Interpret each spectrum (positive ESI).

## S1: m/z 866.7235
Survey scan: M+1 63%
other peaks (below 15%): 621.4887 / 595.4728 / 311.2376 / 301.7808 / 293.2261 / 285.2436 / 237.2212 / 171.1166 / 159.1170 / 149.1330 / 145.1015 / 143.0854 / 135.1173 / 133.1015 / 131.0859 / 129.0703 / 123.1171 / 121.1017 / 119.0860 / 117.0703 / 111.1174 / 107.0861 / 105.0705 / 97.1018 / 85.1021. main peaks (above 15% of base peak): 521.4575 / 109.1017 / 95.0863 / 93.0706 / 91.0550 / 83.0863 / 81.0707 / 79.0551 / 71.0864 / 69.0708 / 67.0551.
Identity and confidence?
[M+NH4]+ of TG 52:7, C55H92O6 (rule-based lipid annotation). It comes off at 562 s. Collision energy 40.
Peak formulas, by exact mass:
67.0551 = C5H7+
69.0708 = C5H9+
71.0864 = C5H11+
79.0551 = C6H7+
81.0707 = C6H9+
83.0863 = C6H11+
85.1021 = C6H13+
91.0550 = C7H7+
93.0706 = C7H9+
95.0863 = C7H11+
97.1018 = C7H13+
105.0705 = C8H9+
107.0861 = C8H11+
109.1017 = C8H13+
111.1174 = C8H15+
117.0703 = C9H9+
119.0860 = C9H11+
121.1017 = C9H13+
123.1171 = C9H15+
129.0703 = C10H9+
131.0859 = C10H11+
133.1015 = C10H13+
135.1173 = C10H15+
145.1015 = C11H13+
149.1330 = C11H17+
159.1170 = C12H15+
285.2436 = C17H33O3+

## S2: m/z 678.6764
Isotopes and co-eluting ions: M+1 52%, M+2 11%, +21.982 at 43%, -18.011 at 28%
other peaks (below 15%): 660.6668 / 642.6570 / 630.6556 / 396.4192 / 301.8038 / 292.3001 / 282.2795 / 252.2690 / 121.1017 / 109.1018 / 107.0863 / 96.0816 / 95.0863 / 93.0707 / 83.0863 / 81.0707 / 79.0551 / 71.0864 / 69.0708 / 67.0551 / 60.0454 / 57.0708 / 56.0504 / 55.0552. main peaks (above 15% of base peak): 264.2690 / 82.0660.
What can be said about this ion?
[M+H]+ of Cer 18:1;O2/26:0, C44H87NO3 (rule-based lipid annotation). It comes off at 543 s. Collision energy 40.
Peak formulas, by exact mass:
56.0504 = C3H6N+
67.0551 = C5H7+
82.0660 = C5H8N+

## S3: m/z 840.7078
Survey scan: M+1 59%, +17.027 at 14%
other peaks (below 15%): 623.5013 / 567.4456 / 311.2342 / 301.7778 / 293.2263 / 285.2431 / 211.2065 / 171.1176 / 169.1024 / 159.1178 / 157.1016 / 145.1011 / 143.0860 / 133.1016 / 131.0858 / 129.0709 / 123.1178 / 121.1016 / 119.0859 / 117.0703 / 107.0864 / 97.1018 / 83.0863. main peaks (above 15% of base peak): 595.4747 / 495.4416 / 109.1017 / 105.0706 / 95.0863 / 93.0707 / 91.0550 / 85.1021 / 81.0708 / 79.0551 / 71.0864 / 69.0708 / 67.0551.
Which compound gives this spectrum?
triacylglycerol; TG 50:6; C53H90O6; [M+NH4]+. It comes off at 562 s. Collision energy 40.
Peak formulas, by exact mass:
67.0551 = C5H7+
69.0708 = C5H9+
71.0864 = C5H11+
79.0551 = C6H7+
81.0708 = C6H9+
83.0863 = C6H11+
85.1021 = C6H13+
91.0550 = C7H7+
93.0707 = C7H9+
95.0863 = C7H11+
97.1018 = C7H13+
105.0706 = C8H9+
107.0864 = C8H11+
109.1017 = C8H13+
117.0703 = C9H9+
119.0859 = C9H11+
121.1016 = C9H13+
123.1178 = C9H15+
129.0709 = C10H9+
131.0858 = C10H11+
133.1016 = C10H13+
143.0860 = C11H11+
145.1011 = C11H13+
157.1016 = C12H13+
159.1178 = C12H15+
169.1024 = C13H13+
171.1176 = C13H15+
211.2065 = C14H27O+
567.4456 = C37H59O4+
595.4747 = C39H63O4+

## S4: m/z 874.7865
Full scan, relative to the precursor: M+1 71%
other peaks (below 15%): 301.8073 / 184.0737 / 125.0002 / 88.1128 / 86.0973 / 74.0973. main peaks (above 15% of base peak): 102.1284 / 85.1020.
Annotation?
The ion is C55H104NO6+. Class: Glycerolipids. It comes off at 557 s. Collision energy 40.
Peak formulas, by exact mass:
85.1020 = C6H13+
184.0737 = C9H12O4+•

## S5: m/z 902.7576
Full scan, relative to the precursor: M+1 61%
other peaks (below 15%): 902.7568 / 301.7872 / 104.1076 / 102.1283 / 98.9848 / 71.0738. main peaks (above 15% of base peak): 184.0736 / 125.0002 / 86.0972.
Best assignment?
[M+H]+ of PC 44:0, C52H104NO8P (rule-based lipid annotation). It comes off at 557 s. Collision energy 40.
Peak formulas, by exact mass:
86.0972 = C5H12N+
125.0002 = C2H6O4P+
184.0736 = C5H15NO4P+
902.7568 = precursor

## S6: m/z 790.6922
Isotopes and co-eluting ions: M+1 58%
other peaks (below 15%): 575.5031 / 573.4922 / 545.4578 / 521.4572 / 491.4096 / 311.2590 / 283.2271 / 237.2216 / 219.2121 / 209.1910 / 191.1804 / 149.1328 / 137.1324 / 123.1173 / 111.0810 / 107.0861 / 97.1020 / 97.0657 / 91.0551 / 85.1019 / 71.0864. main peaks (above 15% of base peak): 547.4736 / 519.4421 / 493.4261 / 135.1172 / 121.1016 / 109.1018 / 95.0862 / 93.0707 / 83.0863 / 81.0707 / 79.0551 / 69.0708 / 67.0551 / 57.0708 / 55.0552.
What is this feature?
Lipid: TG 46:3 (C49H88O6, [M+NH4]+). It comes off at 556 s. Collision energy 40.
Peak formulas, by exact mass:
55.0552 = C4H7+
57.0708 = C4H9+
67.0551 = C5H7+
69.0708 = C5H9+
71.0864 = C5H11+
79.0551 = C6H7+
81.0707 = C6H9+
83.0863 = C6H11+
85.1019 = C6H13+
91.0551 = C7H7+
93.0707 = C7H9+
95.0862 = C7H11+
97.0657 = C6H9O+
97.1020 = C7H13+
107.0861 = C8H11+
109.1018 = C8H13+
111.0810 = C7H11O+
121.1016 = C9H13+
123.1173 = C9H15+
135.1172 = C10H15+
137.1324 = C10H17+
149.1328 = C11H17+
311.2590 = C19H35O3+
573.4922 = C37H65O4+

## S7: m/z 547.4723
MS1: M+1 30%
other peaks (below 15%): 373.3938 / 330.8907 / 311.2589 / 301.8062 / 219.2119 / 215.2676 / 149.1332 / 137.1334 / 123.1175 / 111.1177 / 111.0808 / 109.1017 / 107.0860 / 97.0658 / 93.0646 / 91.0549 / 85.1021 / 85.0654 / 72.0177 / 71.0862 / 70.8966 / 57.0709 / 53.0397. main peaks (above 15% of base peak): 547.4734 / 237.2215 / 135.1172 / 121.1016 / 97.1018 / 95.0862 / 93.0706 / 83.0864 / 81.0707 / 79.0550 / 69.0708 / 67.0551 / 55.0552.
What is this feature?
The ion is C35H63O4+. Class: Glycerolipids. It comes off at 552 s. Collision energy 40.
Peak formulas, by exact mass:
53.0397 = C4H5+
55.0552 = C4H7+
57.0709 = C4H9+
67.0551 = C5H7+
69.0708 = C5H9+
71.0862 = C5H11+
79.0550 = C6H7+
81.0707 = C6H9+
83.0864 = C6H11+
85.0654 = C5H9O+
85.1021 = C6H13+
91.0549 = C7H7+
93.0706 = C7H9+
95.0862 = C7H11+
97.0658 = C6H9O+
97.1018 = C7H13+
107.0860 = C8H11+
109.1017 = C8H13+
111.0808 = C7H11O+
111.1177 = C8H15+
121.1016 = C9H13+
123.1175 = C9H15+
135.1172 = C10H15+
137.1334 = C10H17+
149.1332 = C11H17+
219.2119 = C16H27+
547.4734 = precursor

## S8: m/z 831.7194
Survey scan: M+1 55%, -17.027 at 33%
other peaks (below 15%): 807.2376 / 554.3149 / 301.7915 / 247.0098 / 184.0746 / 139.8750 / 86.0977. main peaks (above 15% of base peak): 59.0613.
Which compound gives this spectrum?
The ion is C51H95N2O6+. This ion alone may not settle the call. It comes off at 558 s. Collision energy 40.
Peak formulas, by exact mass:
59.0613 = C2H7N2+

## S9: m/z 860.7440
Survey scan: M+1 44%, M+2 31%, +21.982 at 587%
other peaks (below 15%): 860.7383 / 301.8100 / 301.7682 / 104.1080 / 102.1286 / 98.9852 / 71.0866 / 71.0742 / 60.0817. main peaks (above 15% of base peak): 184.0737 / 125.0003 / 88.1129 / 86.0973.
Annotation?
Level 3: PC O-42:0 | C50H102NO7P | [M+H]+. It comes off at 547 s. Collision energy 40.
Peak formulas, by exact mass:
60.0817 = C3H10N+
86.0973 = C5H12N+
88.1129 = C5H14N+
125.0003 = C2H6O4P+
184.0737 = C5H15NO4P+

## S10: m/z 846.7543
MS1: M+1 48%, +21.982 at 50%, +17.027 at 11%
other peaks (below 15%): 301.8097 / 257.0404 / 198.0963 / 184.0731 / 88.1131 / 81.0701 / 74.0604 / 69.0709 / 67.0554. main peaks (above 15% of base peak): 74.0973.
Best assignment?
The ion is C53H100NO6+. Class: Glycerolipids. It comes off at 556 s. Collision energy 40.

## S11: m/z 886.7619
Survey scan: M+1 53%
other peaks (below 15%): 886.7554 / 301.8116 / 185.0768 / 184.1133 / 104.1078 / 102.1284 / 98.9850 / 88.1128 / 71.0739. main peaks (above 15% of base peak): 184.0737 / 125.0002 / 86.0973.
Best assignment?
ether phosphatidylcholine; PC O-44:1; C52H104NO7P; [M+H]+. It comes off at 544 s. Collision energy 40.
Peak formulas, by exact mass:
86.0973 = C5H12N+
125.0002 = C2H6O4P+
184.0737 = C5H15NO4P+

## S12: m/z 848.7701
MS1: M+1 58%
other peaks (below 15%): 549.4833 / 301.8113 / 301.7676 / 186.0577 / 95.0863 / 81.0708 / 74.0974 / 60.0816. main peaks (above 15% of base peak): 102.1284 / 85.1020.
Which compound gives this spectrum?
The ion is C53H102NO6+. Class: Glycerolipids. It comes off at 550 s. Collision energy 40.
Peak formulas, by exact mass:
85.1020 = C6H13+

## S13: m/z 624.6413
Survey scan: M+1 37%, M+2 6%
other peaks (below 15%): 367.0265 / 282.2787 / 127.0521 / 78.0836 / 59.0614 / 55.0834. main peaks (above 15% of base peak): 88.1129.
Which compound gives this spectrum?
No annotation. It comes off at 542 s. Collision energy 40.

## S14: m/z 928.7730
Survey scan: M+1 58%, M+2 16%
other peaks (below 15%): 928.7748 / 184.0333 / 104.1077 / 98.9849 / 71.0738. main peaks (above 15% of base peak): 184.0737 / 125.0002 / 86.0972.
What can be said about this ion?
Fragments are those of a phosphatidylcholine. Mass fits PC 46:1, C54H106NO8P, as [M+H]+. It comes off at 561 s. Collision energy 40.
Peak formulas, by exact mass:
86.0972 = C5H12N+
125.0002 = C2H6O4P+
184.0737 = C5H15NO4P+
928.7748 = precursor

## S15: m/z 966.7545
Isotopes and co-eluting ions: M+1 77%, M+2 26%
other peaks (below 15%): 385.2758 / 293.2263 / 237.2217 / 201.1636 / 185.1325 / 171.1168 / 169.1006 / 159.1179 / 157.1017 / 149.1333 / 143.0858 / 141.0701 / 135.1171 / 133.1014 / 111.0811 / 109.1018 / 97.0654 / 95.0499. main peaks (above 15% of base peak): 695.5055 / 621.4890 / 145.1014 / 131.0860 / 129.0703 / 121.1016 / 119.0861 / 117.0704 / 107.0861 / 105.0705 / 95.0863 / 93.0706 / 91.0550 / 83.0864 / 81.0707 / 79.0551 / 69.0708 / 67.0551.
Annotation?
Lipid: TG 60:13 (C63H96O6, [M+NH4]+). It comes off at 552 s. Collision energy 40.
Peak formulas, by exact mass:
67.0551 = C5H7+
69.0708 = C5H9+
79.0551 = C6H7+
81.0707 = C6H9+
83.0864 = C6H11+
91.0550 = C7H7+
93.0706 = C7H9+
95.0499 = C6H7O+
95.0863 = C7H11+
97.0654 = C6H9O+
105.0705 = C8H9+
107.0861 = C8H11+
109.1018 = C8H13+
111.0811 = C7H11O+
117.0704 = C9H9+
119.0861 = C9H11+
121.1016 = C9H13+
129.0703 = C10H9+
131.0860 = C10H11+
133.1014 = C10H13+
135.1171 = C10H15+
141.0701 = C11H9+
143.0858 = C11H11+
145.1014 = C11H13+
149.1333 = C11H17+
157.1017 = C12H13+
159.1179 = C12H15+
385.2758 = C25H37O3+
695.5055 = C47H67O4+

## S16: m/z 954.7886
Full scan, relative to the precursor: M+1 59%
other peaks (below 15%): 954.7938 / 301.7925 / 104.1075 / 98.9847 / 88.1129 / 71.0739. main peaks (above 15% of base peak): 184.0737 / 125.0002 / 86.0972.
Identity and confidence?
[M+H]+ of PC 48:2, C56H108NO8P. It comes off at 554 s. Collision energy 40.
Peak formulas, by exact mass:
86.0972 = C5H12N+
98.9847 = H4O4P+
125.0002 = C2H6O4P+
184.0737 = C5H15NO4P+
954.7938 = precursor

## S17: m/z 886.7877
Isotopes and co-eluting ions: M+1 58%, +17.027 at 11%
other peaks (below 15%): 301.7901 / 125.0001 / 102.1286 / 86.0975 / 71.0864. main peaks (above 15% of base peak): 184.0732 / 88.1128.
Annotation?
No confident match or formula. It comes off at 556 s. Collision energy 40.

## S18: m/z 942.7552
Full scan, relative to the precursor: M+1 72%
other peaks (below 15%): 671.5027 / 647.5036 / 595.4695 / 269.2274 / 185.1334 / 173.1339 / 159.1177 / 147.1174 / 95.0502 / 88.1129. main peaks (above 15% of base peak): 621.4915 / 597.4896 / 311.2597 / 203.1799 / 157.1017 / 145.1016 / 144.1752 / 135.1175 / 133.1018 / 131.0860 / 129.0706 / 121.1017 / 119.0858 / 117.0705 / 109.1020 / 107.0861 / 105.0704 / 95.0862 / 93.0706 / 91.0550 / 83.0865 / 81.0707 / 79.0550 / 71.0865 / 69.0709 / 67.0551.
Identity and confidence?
The ion is C61H100NO6+. Class: Glycerolipids. It comes off at 559 s. Collision energy 40.
Peak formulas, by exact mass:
67.0551 = C5H7+
69.0709 = C5H9+
71.0865 = C5H11+
79.0550 = C6H7+
81.0707 = C6H9+
83.0865 = C6H11+
91.0550 = C7H7+
93.0706 = C7H9+
95.0502 = C6H7O+
95.0862 = C7H11+
105.0704 = C8H9+
107.0861 = C8H11+
109.1020 = C8H13+
117.0705 = C9H9+
119.0858 = C9H11+
121.1017 = C9H13+
129.0706 = C10H9+
131.0860 = C10H11+
133.1018 = C10H13+
135.1175 = C10H15+
145.1016 = C11H13+
147.1174 = C11H15+
157.1017 = C12H13+
159.1177 = C12H15+
173.1339 = C13H17+
185.1334 = C14H17+
203.1799 = C15H23+
269.2274 = C20H29+
311.2597 = C19H35O3+
597.4896 = C39H65O4+
621.4915 = C41H65O4+

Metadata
Source: Homo sapiens; Rickettsia parkeri
Instrument: Thermo Q Exactive HF hybrid Orbitrap
Time: 4 days
Material: A549 cells
Treatment: Rickettsia parkeri infection
Strain: A549
Project: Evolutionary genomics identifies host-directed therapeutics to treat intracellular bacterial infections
